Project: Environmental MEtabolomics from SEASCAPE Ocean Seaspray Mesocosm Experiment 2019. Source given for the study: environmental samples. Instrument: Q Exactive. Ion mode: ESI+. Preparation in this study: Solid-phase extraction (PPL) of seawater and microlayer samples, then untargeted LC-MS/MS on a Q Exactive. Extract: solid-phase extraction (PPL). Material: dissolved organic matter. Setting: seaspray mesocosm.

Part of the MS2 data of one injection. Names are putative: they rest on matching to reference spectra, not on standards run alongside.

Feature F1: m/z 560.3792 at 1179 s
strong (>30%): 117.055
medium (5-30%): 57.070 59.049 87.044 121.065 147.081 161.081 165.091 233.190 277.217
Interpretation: C29H54NO9+; most likely C29H50O9 as [M+NH4]+. No structure assigned. (p = 0.99).
Fragment ions: 57.070 C4H9+ | 59.049 C3H7O+ | 87.044 C4H7O2+ | 117.055 C5H9O3+ | 121.065 C8H9O+ | 147.081 C10H11O+ | 161.081 C7H13O4+ | 165.091 C10H13O2+ | 233.190 C16H25O+ | 277.217 C18H29O2+
Possible structures for C29H50O9 [M+NH4]+ (probability): COC(=O)COCCOCCOCCOCCOCCOCCOc1ccc(C(C)(C)CC(C)(C)C)cc1 (in silico), p=22% | CCCCCCCCc1ccc(OCCOCCOCCOCCOCCOCCOCC(=O)OC)cc1, p=4% | something else, p=74%

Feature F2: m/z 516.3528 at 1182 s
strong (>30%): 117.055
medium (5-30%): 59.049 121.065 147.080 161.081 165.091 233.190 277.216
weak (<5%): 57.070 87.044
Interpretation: C27H50NO8+; most likely C27H46O8 as [M+NH4]+. No structure assigned. Class: Benzene and substituted derivatives. (p = 0.99).
Fragment ions: 57.070 C4H9+ | 59.049 C3H7O+ | 87.044 C4H7O2+ | 117.055 C5H9O3+ | 121.065 C8H9O+ | 147.080 C10H11O+ | 161.081 C7H13O4+ | 165.091 C10H13O2+ | 233.190 C16H25O+ | 277.216 C18H29O2+
Possible structures for C27H46O8 [M+NH4]+ (probability): COC(=O)COCCOCCOCCOCCOCCOc1ccc(C(C)(C)CC(C)(C)C)cc1 (in silico), p=23% | something else, p=77%

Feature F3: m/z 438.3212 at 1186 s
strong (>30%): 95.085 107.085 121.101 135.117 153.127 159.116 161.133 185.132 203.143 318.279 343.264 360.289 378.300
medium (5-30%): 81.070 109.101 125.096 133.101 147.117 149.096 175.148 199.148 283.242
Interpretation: The ion is C25H44NO5+. (p = 1.00).
Fragment ions: 81.070 C6H9+ | 95.085 C7H11+ | 107.085 C8H11+ | 109.101 C8H13+ | 121.101 C9H13+ | 125.096 C8H13O+ | 133.101 C10H13+ | 135.117 C10H15+ | 147.117 C11H15+ | 149.096 C10H13O+ | 153.127 C10H17O+ | 159.116 C12H15+ | 161.133 C12H17+ | 175.148 C13H19+ | 185.132 C14H17+ | 199.148 C15H19+ | 203.143 C14H19O+ | 318.279 C21H36NO+ | 343.264 C23H35O2+ (C2H9NO3 lost) | 360.289 C23H38NO2+ (C2H6O3 lost) | 378.300 C23H40NO3+ (C2H4O2 lost)

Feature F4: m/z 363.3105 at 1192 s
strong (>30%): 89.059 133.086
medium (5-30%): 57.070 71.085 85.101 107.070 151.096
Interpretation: Tentative: 3,6,9,12-Tetraoxatetracosan-1-ol (C20H42O5, [M+H]+), CCCCCCCCCCCCOCCOCCOCCOCCO, or a close isomer. Chain, branch and double-bond positions are not determined.
Fragment ions: 57.070 C4H9+ | 71.085 C5H11+ | 85.101 C6H13+ | 107.070 C4H11O3+ | 151.096 C6H15O4+

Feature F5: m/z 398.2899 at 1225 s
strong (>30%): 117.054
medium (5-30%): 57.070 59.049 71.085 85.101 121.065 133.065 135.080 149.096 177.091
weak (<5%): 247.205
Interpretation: The ion is C22H40NO5+. (p = 1.00).
Fragment ions: 57.070 C4H9+ | 59.049 C3H7O+ | 71.085 C5H11+ | 85.101 C6H13+ | 117.054 C5H9O3+ | 121.065 C8H9O+ | 133.065 C9H9O+ | 135.080 C9H11O+ | 149.096 C10H13O+ | 177.091 C11H13O2+ | 247.205 C17H27O+

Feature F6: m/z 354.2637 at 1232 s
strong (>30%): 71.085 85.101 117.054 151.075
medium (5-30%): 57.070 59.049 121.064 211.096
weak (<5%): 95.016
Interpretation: The ion is C20H36NO4+. (p = 1.00).
Fragment ions: 57.070 C4H9+ | 59.049 C3H7O+ | 71.085 C5H11+ | 85.101 C6H13+ | 117.054 C5H9O3+ | 121.064 C8H9O+ | 151.075 C9H11O2+ | 211.096 C11H15O4+

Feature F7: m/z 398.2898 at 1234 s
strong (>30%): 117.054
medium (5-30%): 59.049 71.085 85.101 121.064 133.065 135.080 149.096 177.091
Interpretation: The ion is C22H40NO5+. (p = 1.00).
Fragment ions: 59.049 C3H7O+ | 71.085 C5H11+ | 85.101 C6H13+ | 117.054 C5H9O3+ | 121.064 C8H9O+ | 133.065 C9H9O+ | 135.080 C9H11O+ | 149.096 C10H13O+ | 177.091 C11H13O2+

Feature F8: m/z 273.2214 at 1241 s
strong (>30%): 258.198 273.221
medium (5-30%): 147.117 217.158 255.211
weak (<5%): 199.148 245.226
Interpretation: The ion is C19H29O+. (p = 1.00).
Fragment ions: 147.117 C11H15+ | 199.148 C15H19+ (C4H10O lost) | 217.158 C15H21O+ (C4H8 lost) | 245.226 C18H29+ (CO lost) | 255.211 C19H27+ (H2O lost) | 258.198 C18H26O+• | 273.221 C19H29O+ precursor

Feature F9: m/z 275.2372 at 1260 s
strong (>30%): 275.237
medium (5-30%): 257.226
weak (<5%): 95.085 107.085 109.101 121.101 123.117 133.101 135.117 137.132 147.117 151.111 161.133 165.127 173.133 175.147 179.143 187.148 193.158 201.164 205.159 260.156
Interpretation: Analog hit: b-Caryophyllene oxide | C=C1CCC2OC2(C)CCC2C1CC2(C)C | [M+H]+ | delta +54.0470 | +C4H6. That gives C19H30O ([M+H]+). The scaffold is a hypothesis.
Fragment ions: 95.085 C7H11+ | 107.085 C8H11+ | 109.101 C8H13+ | 121.101 C9H13+ | 123.117 C9H15+ | 133.101 C10H13+ | 135.117 C10H15+ | 137.132 C10H17+ | 147.117 C11H15+ | 151.111 C10H15O+ | 161.133 C12H17+ | 165.127 C11H17O+ | 173.133 C13H17+ | 175.147 C13H19+ | 179.143 C12H19O+ (C7H12 lost) | 187.148 C14H19+ (C5H12O lost) | 193.158 C13H21O+ (C6H10 lost) | 201.164 C15H21+ (C4H10O lost) | 205.159 C14H21O+ (C5H10 lost) | 257.226 C19H29+ (H2O lost) | 275.237 C19H31O+ precursor

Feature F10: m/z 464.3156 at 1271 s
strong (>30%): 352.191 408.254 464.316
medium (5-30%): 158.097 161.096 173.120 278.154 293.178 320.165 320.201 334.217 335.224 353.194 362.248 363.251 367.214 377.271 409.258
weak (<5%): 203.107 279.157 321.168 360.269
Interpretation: The ion is C30H42NO3+. (p = 0.92).
Fragment ions: 158.097 C11H12N+ | 161.096 C11H13O+ | 173.120 C12H15N+• | 203.107 C13H15O2+ | 278.154 C19H20NO+ | 320.165 C21H22NO2+ | 320.201 C22H26NO+ | 334.217 C23H28NO+ | 335.224 C23H29NO+• | 352.191 C22H26NO3+ | 360.269 C26H34N+ | 362.248 C25H32NO+ | 377.271 C26H35NO+• | 408.254 C26H34NO3+ (C4H8 lost) | 464.316 C30H42NO3+ precursor

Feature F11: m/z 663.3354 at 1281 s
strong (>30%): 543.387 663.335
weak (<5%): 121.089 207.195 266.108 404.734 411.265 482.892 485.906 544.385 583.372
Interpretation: No confident match or formula.

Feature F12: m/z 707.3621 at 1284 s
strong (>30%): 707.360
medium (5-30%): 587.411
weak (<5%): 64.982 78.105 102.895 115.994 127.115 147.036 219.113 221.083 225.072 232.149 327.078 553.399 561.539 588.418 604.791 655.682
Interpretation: No annotation.

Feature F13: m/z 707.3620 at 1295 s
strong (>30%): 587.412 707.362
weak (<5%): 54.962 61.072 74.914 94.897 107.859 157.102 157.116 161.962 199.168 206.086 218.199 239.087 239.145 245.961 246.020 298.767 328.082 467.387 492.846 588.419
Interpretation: No annotation.

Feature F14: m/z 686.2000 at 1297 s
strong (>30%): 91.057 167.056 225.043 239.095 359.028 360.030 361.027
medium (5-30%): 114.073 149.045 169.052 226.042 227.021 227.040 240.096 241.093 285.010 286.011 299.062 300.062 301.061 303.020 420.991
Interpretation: Unassigned.

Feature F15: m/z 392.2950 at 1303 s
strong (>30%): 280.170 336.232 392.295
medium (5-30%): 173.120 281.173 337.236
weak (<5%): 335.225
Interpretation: C27H38NO+; most likely C27H37NO as [M+H]+. No structure assigned. (p = 0.80).
Fragment ions: 280.170 C19H22NO+ | 336.232 C23H30NO+ (C4H8 lost) | 392.295 C27H38NO+ precursor

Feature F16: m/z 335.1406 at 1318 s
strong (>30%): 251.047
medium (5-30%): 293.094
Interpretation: C18H24O4P+; most likely C18H23O4P as [M+H]+. No structure assigned. Class: Organic phosphoric acids and derivatives. (p = 0.98).
Fragment ions: 251.047 C12H12O4P+ (C6H12 lost) | 293.094 C15H18O4P+ (C3H6 lost)
Possible structures for C18H23O4P [M+H]+ (probability): bis(2-propan-2-ylphenyl) hydrogen phosphate, CC(C)c1ccccc1OP(=O)(O)Oc1ccccc1C(C)C, p=6% | bis(4-propan-2-ylphenyl) hydrogen phosphate, CC(C)c1ccc(OP(=O)(O)Oc2ccc(C(C)C)cc2)cc1, p=6% | bis(3-propan-2-ylphenyl) hydrogen phosphate, CC(C)c1cccc(OP(=O)(O)Oc2cccc(C(C)C)c2)c1, p=6% | something else, p=82%

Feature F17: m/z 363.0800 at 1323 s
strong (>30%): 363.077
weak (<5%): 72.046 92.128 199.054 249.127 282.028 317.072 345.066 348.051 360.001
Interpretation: Unassigned.

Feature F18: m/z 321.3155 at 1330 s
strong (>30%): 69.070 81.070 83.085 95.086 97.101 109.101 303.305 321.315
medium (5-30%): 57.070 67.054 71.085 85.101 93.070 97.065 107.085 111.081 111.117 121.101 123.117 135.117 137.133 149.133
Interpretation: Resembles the [M+H-H2O]+ spectrum of FA 18:1 (m/z 265.2526); the precursor differs by +C4H8. Ion formula C22H41O+. Reads as C4H8 more (longer chain).
Fragment ions: 57.070 C4H9+ | 67.054 C5H7+ | 69.070 C5H9+ | 71.085 C5H11+ | 81.070 C6H9+ | 83.085 C6H11+ | 85.101 C6H13+ | 93.070 C7H9+ | 95.086 C7H11+ | 97.065 C6H9O+ | 97.101 C7H13+ | 107.085 C8H11+ | 109.101 C8H13+ | 111.081 C7H11O+ | 111.117 C8H15+ | 121.101 C9H13+ | 123.117 C9H15+ | 135.117 C10H15+ | 137.133 C10H17+ | 149.133 C11H17+ | 303.305 C22H39+ (H2O lost) | 321.315 C22H41O+ precursor

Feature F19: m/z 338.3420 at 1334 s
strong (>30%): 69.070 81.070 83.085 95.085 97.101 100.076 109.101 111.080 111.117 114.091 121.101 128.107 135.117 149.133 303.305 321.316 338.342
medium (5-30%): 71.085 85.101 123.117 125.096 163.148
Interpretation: FA 22:1 amide, C22H43NO, [M+H]+ (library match). Double-bond position and branching are not determined.
Fragment ions: 69.070 C5H9+ | 71.085 C5H11+ | 81.070 C6H9+ | 83.085 C6H11+ | 85.101 C6H13+ | 95.085 C7H11+ | 97.101 C7H13+ | 100.076 C5H10NO+ | 109.101 C8H13+ | 111.080 C7H11O+ | 111.117 C8H15+ | 114.091 C6H12NO+ | 121.101 C9H13+ | 123.117 C9H15+ | 125.096 C8H13O+ | 128.107 C7H14NO+ | 135.117 C10H15+ | 149.133 C11H17+ | 163.148 C12H19+ | 303.305 C22H39+ (H2O + NH3 lost) | 321.316 C22H41O+ (NH3 lost) | 338.342 C22H44NO+ precursor

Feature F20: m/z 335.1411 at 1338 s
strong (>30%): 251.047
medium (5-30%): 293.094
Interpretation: C18H24O4P+; most likely C18H23O4P as [M+H]+. No structure assigned. (p = 0.98).
Fragment ions: 251.047 C12H12O4P+ (C6H12 lost) | 293.094 C15H18O4P+ (C3H6 lost)
Possible structures for C18H23O4P [M+H]+ (probability): bis(2-propan-2-ylphenyl) hydrogen phosphate, CC(C)c1ccccc1OP(=O)(O)Oc1ccccc1C(C)C, p=6% | bis(4-propan-2-ylphenyl) hydrogen phosphate, CC(C)c1ccc(OP(=O)(O)Oc2ccc(C(C)C)cc2)cc1, p=6% | bis(3-propan-2-ylphenyl) hydrogen phosphate, CC(C)c1cccc(OP(=O)(O)Oc2cccc(C(C)C)c2)c1, p=6% | something else, p=82%

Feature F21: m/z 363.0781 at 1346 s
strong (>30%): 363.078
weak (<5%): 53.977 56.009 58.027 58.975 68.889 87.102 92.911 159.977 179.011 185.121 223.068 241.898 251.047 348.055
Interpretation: No confident match or formula.

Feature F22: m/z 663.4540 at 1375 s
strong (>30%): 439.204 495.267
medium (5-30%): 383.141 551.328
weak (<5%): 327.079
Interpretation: No confident match or formula.

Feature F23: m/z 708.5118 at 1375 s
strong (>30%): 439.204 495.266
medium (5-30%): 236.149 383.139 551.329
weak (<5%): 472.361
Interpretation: Unknown.

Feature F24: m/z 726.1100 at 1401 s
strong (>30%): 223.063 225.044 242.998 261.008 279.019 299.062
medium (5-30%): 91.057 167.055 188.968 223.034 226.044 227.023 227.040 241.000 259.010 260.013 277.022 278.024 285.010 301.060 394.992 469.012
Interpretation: Not annotated.

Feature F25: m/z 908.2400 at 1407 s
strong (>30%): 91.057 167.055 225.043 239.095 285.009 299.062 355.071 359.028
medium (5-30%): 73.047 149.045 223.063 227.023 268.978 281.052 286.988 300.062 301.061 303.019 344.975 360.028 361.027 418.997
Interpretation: Unknown.
